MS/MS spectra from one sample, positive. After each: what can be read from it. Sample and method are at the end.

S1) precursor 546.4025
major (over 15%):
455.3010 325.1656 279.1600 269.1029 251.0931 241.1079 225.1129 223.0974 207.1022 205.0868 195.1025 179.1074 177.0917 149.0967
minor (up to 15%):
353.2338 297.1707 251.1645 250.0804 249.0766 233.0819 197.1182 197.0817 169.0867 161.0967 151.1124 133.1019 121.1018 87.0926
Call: Ion C29H56NO8+, likely [M+NH4]+ of C29H52O8; structure open. Observed at 8.2 min.
Peak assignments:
  121.1018: C9H13+
  133.1019: C10H13+
  149.0967: C10H13O+
  151.1124: C10H15O+
  161.0967: C11H13O+
  169.0867: C9H13O3+
  177.0917: C11H13O2+
  179.1074: C11H15O2+
  195.1025: C11H15O3+
  197.0817: C10H13O4+
  197.1182: C11H17O3+
  205.0868: C12H13O3+
  207.1022: C12H15O3+
  223.0974: C12H15O4+
  225.1129: C12H17O4+
  233.0819: C13H13O4+
  241.1079: C12H17O5+
  249.0766: C13H13O5+
  251.0931: C13H15O5+
  251.1645: C15H23O3+
  269.1029: C13H17O6+
  279.1600: C16H23O4+
  297.1707: C16H25O5+

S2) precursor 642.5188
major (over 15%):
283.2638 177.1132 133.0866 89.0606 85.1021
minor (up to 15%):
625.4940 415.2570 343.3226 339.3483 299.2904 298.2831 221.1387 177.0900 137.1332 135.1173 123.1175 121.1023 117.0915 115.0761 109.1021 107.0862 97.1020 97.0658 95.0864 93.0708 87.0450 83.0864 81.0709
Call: Ion C33H72NO10+, likely [M+NH4]+ of C33H68O10; structure open. Likely class: Organooxygen compounds. Observed at 8.2 min.
Candidates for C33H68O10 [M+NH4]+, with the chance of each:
  CCCCCCCCCCCCCCCOCCOCCOCCOCCOCCOCCOCCOCCOCCO (48%)
  none of these (52%)
Peak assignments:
  81.0709: C6H9+
  83.0864: C6H11+
  85.1021: C6H13+
  87.0450: C4H7O2+
  89.0606: C4H9O2+
  93.0708: C7H9+
  95.0864: C7H11+
  97.1020: C7H13+
  107.0862: C8H11+
  109.1021: C8H13+
  115.0761: C6H11O2+
  117.0915: C6H13O2+
  121.1023: C9H13+
  123.1175: C9H15+
  133.0866: C6H13O3+
  135.1173: C10H15+
  177.1132: C8H17O4+
  221.1387: C10H21O5+
  283.2638: C18H35O2+
  343.3226: C21H43O3+
  625.4940: C33H69O10+

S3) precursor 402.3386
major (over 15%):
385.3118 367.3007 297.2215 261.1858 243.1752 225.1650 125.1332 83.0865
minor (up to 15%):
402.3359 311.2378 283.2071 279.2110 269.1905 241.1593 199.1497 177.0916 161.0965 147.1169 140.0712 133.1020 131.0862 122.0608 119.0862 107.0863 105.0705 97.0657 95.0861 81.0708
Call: The ion is C26H44NO2+. Observed at 8.3 min.
Candidates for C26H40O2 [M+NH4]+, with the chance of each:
  CCCC1CCC(OC(=O)c2ccc(C3CCC(CCC)C(C)C3)cc2)CC1 (18%)
  (4-propylcyclohexyl) 4-(4-butylcyclohexyl)benzoate, CCCCC1CCC(c2ccc(C(=O)OC3CCC(CCC)CC3)cc2)CC1 (6%)
  CCCC1CCC(OC(=O)c2ccc(C3CCC(CCC)CC3C)cc2)CC1 (3%)
  none of these (73%)
Peak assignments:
  81.0708: C6H9+
  83.0865: C6H11+
  95.0861: C7H11+
  97.0657: C6H9O+
  105.0705: C8H9+
  107.0863: C8H11+
  119.0862: C9H11+
  122.0608: C7H8NO+
  125.1332: C9H17+
  131.0862: C10H11+
  133.1020: C10H13+
  140.0712: C7H10NO2+
  147.1169: C11H15+
  161.0965: C11H13O+
  177.0916: C11H13O2+
  199.1497: C15H19+
  243.1752: C17H23O+
  261.1858: C17H25O2+
  367.3007: C26H39O+
  385.3118: C26H41O2+
  402.3359: C26H44NO2+ precursor

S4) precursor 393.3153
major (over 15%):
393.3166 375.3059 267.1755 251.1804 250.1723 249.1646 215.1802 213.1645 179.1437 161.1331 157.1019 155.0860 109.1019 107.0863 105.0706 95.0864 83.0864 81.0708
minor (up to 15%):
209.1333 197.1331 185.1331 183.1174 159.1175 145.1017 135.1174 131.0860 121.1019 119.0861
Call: Tentative composition C28H41O+. Observed at 8.2 min.
Peak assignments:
  81.0708: C6H9+
  83.0864: C6H11+
  95.0864: C7H11+
  105.0706: C8H9+
  107.0863: C8H11+
  109.1019: C8H13+
  119.0861: C9H11+
  121.1019: C9H13+
  131.0860: C10H11+
  135.1174: C10H15+
  145.1017: C11H13+
  155.0860: C12H11+
  157.1019: C12H13+
  159.1175: C12H15+
  161.1331: C12H17+
  179.1437: C12H19O+
  183.1174: C14H15+
  185.1331: C14H17+
  197.1331: C15H17+
  209.1333: C16H17+
  213.1645: C16H21+
  215.1802: C16H23+
  249.1646: C19H21+
  250.1723: C19H22+•
  251.1804: C19H23+
  267.1755: C19H23O+
  375.3059: C28H39+
  393.3166: C28H41O+ precursor

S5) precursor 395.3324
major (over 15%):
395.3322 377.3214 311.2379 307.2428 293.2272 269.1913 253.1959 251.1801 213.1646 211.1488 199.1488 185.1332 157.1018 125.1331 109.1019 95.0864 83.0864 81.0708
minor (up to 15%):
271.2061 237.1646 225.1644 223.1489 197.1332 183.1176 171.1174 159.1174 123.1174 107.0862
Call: The ion is C28H43O+. Observed at 8.5 min.
Candidates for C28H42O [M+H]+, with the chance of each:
  CC(C)C(C)C=CC(C)C1CC=C2C3=C(CCC21C)C1(C)CCC(O)CC1=CC3 (20%)
  none of these (80%)
Peak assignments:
  81.0708: C6H9+
  83.0864: C6H11+
  95.0864: C7H11+
  107.0862: C8H11+
  109.1019: C8H13+
  123.1174: C9H15+
  125.1331: C9H17+
  157.1018: C12H13+
  159.1174: C12H15+
  171.1174: C13H15+
  183.1176: C14H15+
  185.1332: C14H17+
  197.1332: C15H17+
  199.1488: C15H19+
  211.1488: C16H19+
  213.1646: C16H21+
  223.1489: C17H19+
  225.1644: C17H21+
  237.1646: C18H21+
  251.1801: C19H23+
  253.1959: C19H25+
  269.1913: C19H25O+
  271.2061: C19H27O+
  293.2272: C22H29+
  307.2428: C23H31+
  311.2379: C22H31O+
  377.3214: C28H41+
  395.3322: C28H43O+ precursor

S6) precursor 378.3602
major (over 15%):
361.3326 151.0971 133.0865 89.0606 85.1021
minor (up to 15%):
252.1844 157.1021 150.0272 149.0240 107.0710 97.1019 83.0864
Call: Ion C21H48NO4+, likely [M+NH4]+ of C21H44O4; structure open. Observed at 8.2 min.
Candidates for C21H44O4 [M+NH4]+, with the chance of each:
  2-[2-(2-pentadecoxyethoxy)ethoxy]ethanol, CCCCCCCCCCCCCCCOCCOCCOCCO (51%)
  none of these (49%)
Peak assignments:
  83.0864: C6H11+
  85.1021: C6H13+
  107.0710: C4H11O3+
  151.0971: C6H15O4+
  361.3326: C21H45O4+

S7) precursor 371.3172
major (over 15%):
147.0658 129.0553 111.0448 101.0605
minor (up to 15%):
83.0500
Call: Di(2-ethylhexyl) adipate, C22H42O4, [M+H]+, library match (level 2). SMILES C(CCC(=O)OCC(CC)CCCC)CC(=O)OCC(CC)CCCC Stereochemistry is not determined. Observed at 8.4 min.
Peak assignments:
  83.0500: C5H7O+
  101.0605: C5H9O2+
  111.0448: C6H7O2+
  129.0553: C6H9O3+
  147.0658: C6H11O4+

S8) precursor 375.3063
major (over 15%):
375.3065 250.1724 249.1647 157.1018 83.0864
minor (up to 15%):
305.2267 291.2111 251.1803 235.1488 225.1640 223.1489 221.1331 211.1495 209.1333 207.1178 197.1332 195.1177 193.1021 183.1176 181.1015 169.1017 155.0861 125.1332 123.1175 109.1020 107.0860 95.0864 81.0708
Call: The ion is C28H39+. Observed at 8.2 min.
Peak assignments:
  81.0708: C6H9+
  83.0864: C6H11+
  95.0864: C7H11+
  107.0860: C8H11+
  109.1020: C8H13+
  123.1175: C9H15+
  125.1332: C9H17+
  155.0861: C12H11+
  157.1018: C12H13+
  169.1017: C13H13+
  181.1015: C14H13+
  183.1176: C14H15+
  193.1021: C15H13+
  195.1177: C15H15+
  197.1332: C15H17+
  207.1178: C16H15+
  209.1333: C16H17+
  211.1495: C16H19+
  221.1331: C17H17+
  223.1489: C17H19+
  235.1488: C18H19+
  249.1647: C19H21+
  250.1724: C19H22+•
  251.1803: C19H23+
  375.3065: C28H39+ precursor

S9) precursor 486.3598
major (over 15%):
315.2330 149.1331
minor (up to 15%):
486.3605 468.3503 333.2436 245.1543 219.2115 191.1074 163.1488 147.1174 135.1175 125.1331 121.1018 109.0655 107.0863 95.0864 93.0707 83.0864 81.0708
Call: Tentative composition C30H48NO4+. This ion alone may not settle the call. Observed at 8.0 min.
Peak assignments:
  81.0708: C6H9+
  83.0864: C6H11+
  93.0707: C7H9+
  95.0864: C7H11+
  107.0863: C8H11+
  109.0655: C7H9O+
  121.1018: C9H13+
  125.1331: C9H17+
  149.1331: C11H17+
  191.1074: C12H15O2+
  219.2115: C16H27+
  245.1543: C16H21O2+
  315.2330: C21H31O2+
  333.2436: C21H33O3+
  468.3503: C30H46NO3+
  486.3605: C30H48NO4+ precursor

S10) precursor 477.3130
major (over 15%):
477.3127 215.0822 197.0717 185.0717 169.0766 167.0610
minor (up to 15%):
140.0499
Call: The ion is C30H41N2O3+. Observed at 8.4 min.
Peak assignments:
  167.0610: C11H7N2+
  169.0766: C11H9N2+
  185.0717: C11H9N2O+
  197.0717: C12H9N2O+
  215.0822: C12H11N2O2+
  477.3127: C30H41N2O3+ precursor

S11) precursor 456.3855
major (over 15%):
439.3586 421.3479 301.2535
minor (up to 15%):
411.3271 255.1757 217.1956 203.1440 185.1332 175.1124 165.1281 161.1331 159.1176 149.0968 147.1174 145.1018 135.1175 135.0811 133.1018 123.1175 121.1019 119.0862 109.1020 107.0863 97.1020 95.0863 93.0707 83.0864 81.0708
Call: The ion is C30H50NO2+. Observed at 8.4 min.
Peak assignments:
  81.0708: C6H9+
  83.0864: C6H11+
  93.0707: C7H9+
  95.0863: C7H11+
  97.1020: C7H13+
  107.0863: C8H11+
  109.1020: C8H13+
  119.0862: C9H11+
  121.1019: C9H13+
  123.1175: C9H15+
  133.1018: C10H13+
  135.1175: C10H15+
  145.1018: C11H13+
  147.1174: C11H15+
  149.0968: C10H13O+
  159.1176: C12H15+
  161.1331: C12H17+
  165.1281: C11H17O+
  175.1124: C12H15O+
  203.1440: C14H19O+
  217.1956: C16H25+
  255.1757: C18H23O+
  301.2535: C21H33O+
  411.3271: C28H43O2+
  421.3479: C30H45O+
  439.3586: C30H47O2+

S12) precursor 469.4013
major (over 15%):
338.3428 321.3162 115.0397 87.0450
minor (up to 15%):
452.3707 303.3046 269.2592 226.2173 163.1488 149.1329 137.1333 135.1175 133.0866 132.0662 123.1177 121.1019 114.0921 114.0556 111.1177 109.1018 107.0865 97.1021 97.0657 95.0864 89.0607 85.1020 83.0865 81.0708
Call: The ion is C27H53N2O4+. Observed at 8.4 min.
Peak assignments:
  81.0708: C6H9+
  83.0865: C6H11+
  85.1020: C6H13+
  87.0450: C4H7O2+
  95.0864: C7H11+
  97.1021: C7H13+
  109.1018: C8H13+
  111.1177: C8H15+
  114.0556: C5H8NO2+
  115.0397: C5H7O3+
  121.1019: C9H13+
  123.1177: C9H15+
  132.0662: C5H10NO3+
  135.1175: C10H15+
  149.1329: C11H17+
  226.2173: C14H28NO+
  321.3162: C22H41O+
  338.3428: C22H44NO+

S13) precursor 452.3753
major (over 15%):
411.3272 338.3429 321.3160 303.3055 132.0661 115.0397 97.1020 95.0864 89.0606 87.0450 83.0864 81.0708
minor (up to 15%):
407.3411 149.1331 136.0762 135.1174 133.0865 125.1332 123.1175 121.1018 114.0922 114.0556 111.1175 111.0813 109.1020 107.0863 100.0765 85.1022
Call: The ion is C27H50NO4+. Observed at 8.4 min.
Peak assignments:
  81.0708: C6H9+
  83.0864: C6H11+
  85.1022: C6H13+
  87.0450: C4H7O2+
  95.0864: C7H11+
  97.1020: C7H13+
  100.0765: C5H10NO+
  107.0863: C8H11+
  109.1020: C8H13+
  111.0813: C7H11O+
  111.1175: C8H15+
  114.0556: C5H8NO2+
  114.0922: C6H12NO+
  115.0397: C5H7O3+
  121.1018: C9H13+
  123.1175: C9H15+
  125.1332: C9H17+
  132.0661: C5H10NO3+
  135.1174: C10H15+
  136.0762: C8H10NO+
  149.1331: C11H17+
  303.3055: C22H39+
  321.3160: C22H41O+
  338.3429: C22H44NO+
  407.3411: C25H45NO3+•

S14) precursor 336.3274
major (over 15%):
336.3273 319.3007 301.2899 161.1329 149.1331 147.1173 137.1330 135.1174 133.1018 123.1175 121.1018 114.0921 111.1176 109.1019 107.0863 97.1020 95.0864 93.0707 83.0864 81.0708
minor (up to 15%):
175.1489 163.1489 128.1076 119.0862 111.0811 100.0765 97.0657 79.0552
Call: Ion C22H42NO+, likely [M+H]+ of C22H41NO; structure open. Observed at 8.4 min.
Peak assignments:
  79.0552: C6H7+
  81.0708: C6H9+
  83.0864: C6H11+
  93.0707: C7H9+
  95.0864: C7H11+
  97.0657: C6H9O+
  97.1020: C7H13+
  100.0765: C5H10NO+
  107.0863: C8H11+
  109.1019: C8H13+
  111.0811: C7H11O+
  111.1176: C8H15+
  114.0921: C6H12NO+
  119.0862: C9H11+
  121.1018: C9H13+
  123.1175: C9H15+
  128.1076: C7H14NO+
  133.1018: C10H13+
  135.1174: C10H15+
  137.1330: C10H17+
  147.1173: C11H15+
  149.1331: C11H17+
  161.1329: C12H17+
  163.1489: C12H19+
  175.1489: C13H19+
  301.2899: C22H37+
  319.3007: C22H39O+
  336.3273: C22H42NO+ precursor

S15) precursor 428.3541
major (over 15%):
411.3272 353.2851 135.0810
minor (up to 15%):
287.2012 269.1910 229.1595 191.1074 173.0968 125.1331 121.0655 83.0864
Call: The ion is C28H46NO2+. Observed at 8.3 min.
Peak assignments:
  83.0864: C6H11+
  121.0655: C8H9O+
  135.0810: C9H11O+
  191.1074: C12H15O2+
  229.1595: C16H21O+
  269.1910: C19H25O+
  353.2851: C25H37O+
  411.3272: C28H43O2+

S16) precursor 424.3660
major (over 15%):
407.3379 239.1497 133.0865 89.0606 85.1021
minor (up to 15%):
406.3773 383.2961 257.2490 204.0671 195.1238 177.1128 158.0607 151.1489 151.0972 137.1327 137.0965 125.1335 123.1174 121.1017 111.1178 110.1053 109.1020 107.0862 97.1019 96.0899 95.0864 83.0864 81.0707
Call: [M+NH4]+ of C22H46O6: Laureth-5, CCCCCCCCCCCCOCCOCCOCCOCCOCCO, or an isomer much like it. Observed at 8.1 min.
Candidates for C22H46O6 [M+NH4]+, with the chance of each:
  Laureth-5, CCCCCCCCCCCCOCCOCCOCCOCCOCCO (48%)
  none of these (52%)
Peak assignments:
  81.0707: C6H9+
  83.0864: C6H11+
  85.1021: C6H13+
  95.0864: C7H11+
  97.1019: C7H13+
  107.0862: C8H11+
  109.1020: C8H13+
  111.1178: C8H15+
  121.1017: C9H13+
  123.1174: C9H15+
  125.1335: C9H17+
  151.0972: C6H15O4+
  151.1489: C11H19+
  195.1238: C8H19O5+
  239.1497: C10H23O6+
  407.3379: C22H47O6+

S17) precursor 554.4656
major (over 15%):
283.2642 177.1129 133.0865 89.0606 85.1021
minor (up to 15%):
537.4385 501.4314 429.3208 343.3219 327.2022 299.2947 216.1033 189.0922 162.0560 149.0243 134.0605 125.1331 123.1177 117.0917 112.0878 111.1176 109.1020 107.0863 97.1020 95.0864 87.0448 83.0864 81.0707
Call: Ion C29H64NO8+, likely [M+NH4]+ of C29H60O8; structure open. Observed at 8.2 min.
Candidates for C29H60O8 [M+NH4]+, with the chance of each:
  CCCCCCCCCCCCCCCOCCOCCOCCOCCOCCOCCOCCO (48%)
  none of these (52%)
Peak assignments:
  81.0707: C6H9+
  83.0864: C6H11+
  85.1021: C6H13+
  95.0864: C7H11+
  97.1020: C7H13+
  109.1020: C8H13+
  111.1176: C8H15+
  117.0917: C6H13O2+
  123.1177: C9H15+
  125.1331: C9H17+
  283.2642: C18H35O2+
  327.2022: C14H31O8+
  537.4385: C29H61O8+

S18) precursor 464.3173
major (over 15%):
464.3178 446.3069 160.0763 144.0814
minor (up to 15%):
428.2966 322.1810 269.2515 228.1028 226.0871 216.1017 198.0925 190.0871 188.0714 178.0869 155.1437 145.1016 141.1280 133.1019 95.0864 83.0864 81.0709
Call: Precursor ion composition C30H42NO3+; no structure assigned. Observed at 8.1 min.
Peak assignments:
  81.0709: C6H9+
  83.0864: C6H11+
  141.1280: C9H17O+
  144.0814: C10H10N+
  145.1016: C11H13+
  155.1437: C10H19O+
  160.0763: C10H10NO+
  178.0869: C10H12NO2+
  188.0714: C11H10NO2+
  190.0871: C11H12NO2+
  226.0871: C14H12NO2+
  228.1028: C14H14NO2+
  428.2966: C30H38NO+
  446.3069: C30H40NO2+
  464.3178: C30H42NO3+ precursor

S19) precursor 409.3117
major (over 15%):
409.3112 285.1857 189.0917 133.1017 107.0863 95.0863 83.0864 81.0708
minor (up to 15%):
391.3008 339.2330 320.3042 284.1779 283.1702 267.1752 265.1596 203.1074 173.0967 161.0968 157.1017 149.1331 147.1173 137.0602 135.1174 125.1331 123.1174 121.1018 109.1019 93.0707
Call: Ion C28H41O2+, likely [M+H]+ of C28H40O2; structure open. Observed at 8.4 min.
Candidates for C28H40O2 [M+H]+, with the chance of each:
  ganodesterone, CC(C)C(C)C=CC(C)C1CCC2C3=CC(=O)C4=CC(=O)CCC4(C)C3CCC21C (14%)
  CC(C)C(C)C=CC(C)C1CCC2C3=C(CCC21C)C1(C)CCC(=O)CC1=CC3=O (in silico) (10%)
  none of these (76%)
Peak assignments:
  81.0708: C6H9+
  83.0864: C6H11+
  93.0707: C7H9+
  95.0863: C7H11+
  107.0863: C8H11+
  109.1019: C8H13+
  121.1018: C9H13+
  123.1174: C9H15+
  125.1331: C9H17+
  133.1017: C10H13+
  135.1174: C10H15+
  137.0602: C8H9O2+
  147.1173: C11H15+
  149.1331: C11H17+
  157.1017: C12H13+
  161.0968: C11H13O+
  173.0967: C12H13O+
  189.0917: C12H13O2+
  203.1074: C13H15O2+
  265.1596: C19H21O+
  267.1752: C19H23O+
  283.1702: C19H23O2+
  284.1779: C19H24O2+•
  285.1857: C19H25O2+
  339.2330: C23H31O2+
  391.3008: C28H39O+
  409.3112: C28H41O2+ precursor

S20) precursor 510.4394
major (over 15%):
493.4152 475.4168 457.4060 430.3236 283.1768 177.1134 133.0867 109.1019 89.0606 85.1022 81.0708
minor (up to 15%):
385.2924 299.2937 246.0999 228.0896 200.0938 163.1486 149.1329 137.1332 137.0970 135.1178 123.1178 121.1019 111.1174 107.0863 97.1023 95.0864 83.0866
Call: Ion C27H60NO7+, likely [M+NH4]+ of C27H56O7; structure open. Observed at 8.2 min.
Candidates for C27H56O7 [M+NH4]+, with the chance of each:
  CCCCCCCCCCCCCCCOCCOCCOCCOCCOCCOCCO (52%)
  none of these (48%)
Peak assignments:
  81.0708: C6H9+
  83.0866: C6H11+
  85.1022: C6H13+
  95.0864: C7H11+
  97.1023: C7H13+
  107.0863: C8H11+
  109.1019: C8H13+
  111.1174: C8H15+
  121.1019: C9H13+
  123.1178: C9H15+
  135.1178: C10H15+
  137.0970: C9H13O+
  137.1332: C10H17+
  149.1329: C11H17+
  163.1486: C12H19+
  283.1768: C12H27O7+

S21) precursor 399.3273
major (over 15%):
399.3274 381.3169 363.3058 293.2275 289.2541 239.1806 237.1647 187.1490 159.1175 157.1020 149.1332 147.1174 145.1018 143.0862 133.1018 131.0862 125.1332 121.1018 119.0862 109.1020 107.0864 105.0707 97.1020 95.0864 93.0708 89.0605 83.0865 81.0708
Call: The ion is C27H43O2+. Observed at 8.0 min.
Peak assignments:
  81.0708: C6H9+
  83.0865: C6H11+
  93.0708: C7H9+
  95.0864: C7H11+
  97.1020: C7H13+
  105.0707: C8H9+
  107.0864: C8H11+
  109.1020: C8H13+
  119.0862: C9H11+
  121.1018: C9H13+
  125.1332: C9H17+
  131.0862: C10H11+
  133.1018: C10H13+
  143.0862: C11H11+
  145.1018: C11H13+
  147.1174: C11H15+
  149.1332: C11H17+
  157.1020: C12H13+
  159.1175: C12H15+
  187.1490: C14H19+
  239.1806: C18H23+
  289.2541: C20H33O+
  363.3058: C27H39+
  381.3169: C27H41O+
  399.3274: C27H43O2+ precursor

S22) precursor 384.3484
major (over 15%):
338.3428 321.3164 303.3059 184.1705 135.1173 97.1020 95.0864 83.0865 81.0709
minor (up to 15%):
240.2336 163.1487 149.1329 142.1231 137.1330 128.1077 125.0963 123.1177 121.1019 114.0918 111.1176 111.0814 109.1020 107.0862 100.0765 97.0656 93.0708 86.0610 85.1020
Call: Ion C23H46NO3+, likely [M+H]+ of C23H45NO3; structure open. Observed at 8.2 min.
Candidates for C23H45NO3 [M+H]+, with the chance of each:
  23-amino-23-oxotricosanoic acid, NC(=O)CCCCCCCCCCCCCCCCCCCCCC(=O)O (14%)
  none of these (86%)
Peak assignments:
  81.0709: C6H9+
  83.0865: C6H11+
  85.1020: C6H13+
  86.0610: C4H8NO+
  93.0708: C7H9+
  95.0864: C7H11+
  97.0656: C6H9O+
  97.1020: C7H13+
  100.0765: C5H10NO+
  107.0862: C8H11+
  109.1020: C8H13+
  111.0814: C7H11O+
  111.1176: C8H15+
  114.0918: C6H12NO+
  121.1019: C9H13+
  123.1177: C9H15+
  125.0963: C8H13O+
  128.1077: C7H14NO+
  135.1173: C10H15+
  137.1330: C10H17+
  142.1231: C8H16NO+
  149.1329: C11H17+
  163.1487: C12H19+
  184.1705: C11H22NO+
  240.2336: C15H30NO+
  303.3059: C22H39+
  321.3164: C22H41O+
  338.3428: C22H44NO+

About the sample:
Organisms in the study include: Epicoccum, Bacillus
Instrument: Q Exactive
Preparation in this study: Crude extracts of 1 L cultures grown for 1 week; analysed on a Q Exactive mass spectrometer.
Sample: setting: light; material: crude extract of culture; time: 1 week
Study: Florida Citrus Strains crude extracts - 02212020
Tags: citrus
